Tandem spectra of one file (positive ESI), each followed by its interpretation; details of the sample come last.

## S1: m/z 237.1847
strong (>30%): 55.055 [C4H7+ loss of C11H18O2] 67.055 [C5H7+ loss of C10H18O2] 69.071 [C5H9+ loss of C10H16O2] 71.050 [C4H7O+ loss of C11H18O] 79.055 [C6H7+ loss of C9H18O2] 81.071 [C6H9+ loss of C9H16O2] 83.050 [C5H7O+ loss of C10H18O] 91.055 [C7H7+ loss of C8H18O2] 93.070 [C7H9+ loss of C8H16O2] 95.086 [C7H11+ loss of C8H14O2] 105.070 [C8H9+ loss of C7H16O2] 107.086 [C8H11+ loss of C7H14O2] 109.065 [C7H9O+ loss of C8H16O] 109.102 [C8H13+ loss of C7H12O2] 121.101 [C9H13+ loss of C6H12O2] 133.101 [C10H13+ loss of C5H12O2] 151.112 [C10H15O+ loss of C5H10O] 210.091
Ion formula C15H25O2+; adduct and structure open. CE 27.5.

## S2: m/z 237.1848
strong (>30%): 69.034 [C4H5O+ loss of C11H20O] 71.050 [C4H7O+ loss of C11H18O] 81.071 [C6H9+ loss of C9H16O2] 105.070 [C8H9+ loss of C7H16O2] 109.065 [C7H9O+ loss of C8H16O] 127.112 [C8H15O+ loss of C7H10O] 133.101 [C10H13+ loss of C5H12O2] 151.112 [C10H15O+ loss of C5H10O]
medium (5-30%): 67.055 [C5H7+ loss of C10H18O2] 79.055 [C6H7+ loss of C9H18O2] 93.070 [C7H9+ loss of C8H16O2] 95.086 [C7H11+ loss of C8H14O2] 99.081 [C6H11O+ loss of C9H14O] 107.086 [C8H11+ loss of C7H14O2] 109.101 [C8H13+ loss of C7H12O2] 123.117 [C9H15+ loss of C6H10O2] 145.101 155.107 [C9H15O2+ loss of C6H10]
Ion formula C15H25O2+; adduct and structure open. CE 27.5.

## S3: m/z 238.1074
strong (>30%): 88.040 [C3H6NO2+ loss of C9H10O2] 121.065 [C8H9O+ loss of C4H7NO3] 131.049 [C9H7O+ loss of C3H9NO3] 175.075 [C11H11O2+ loss of CH5NO2] 192.102 [C11H14NO2+ loss of CH2O2]
medium (5-30%): 55.019 [C3H3O+ loss of C9H13NO3] 70.030 [C3H4NO+ loss of C9H12O3] 91.055 [C7H7+ loss of C5H9NO4] 93.070 [C7H9+ loss of C5H7NO4] 105.070 [C8H9+ loss of C4H7NO4] 107.050 [C7H7O+ loss of C5H9NO3] 129.070 [C10H9+ loss of C2H7NO4] 133.065 [C9H9O+ loss of C3H7NO3] 145.065 [C10H9O+ loss of C2H7NO3] 149.060 [C9H9O2+ loss of C3H7NO2] 157.065 [C11H9O+ loss of CH7NO3] 238.108 [precursor]
weak (<5%): 103.055 [C8H7+ loss of C4H9NO4]
Likely formula C12H15NO4 ([M+H]+, ion C12H16NO4+). CE 27.5.

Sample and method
Study organism: Cucurbita moschata
MS platform: Q Exactive
Study: Reference metabolome of Cucurbita moschata, several tissues, redundant spectra removed
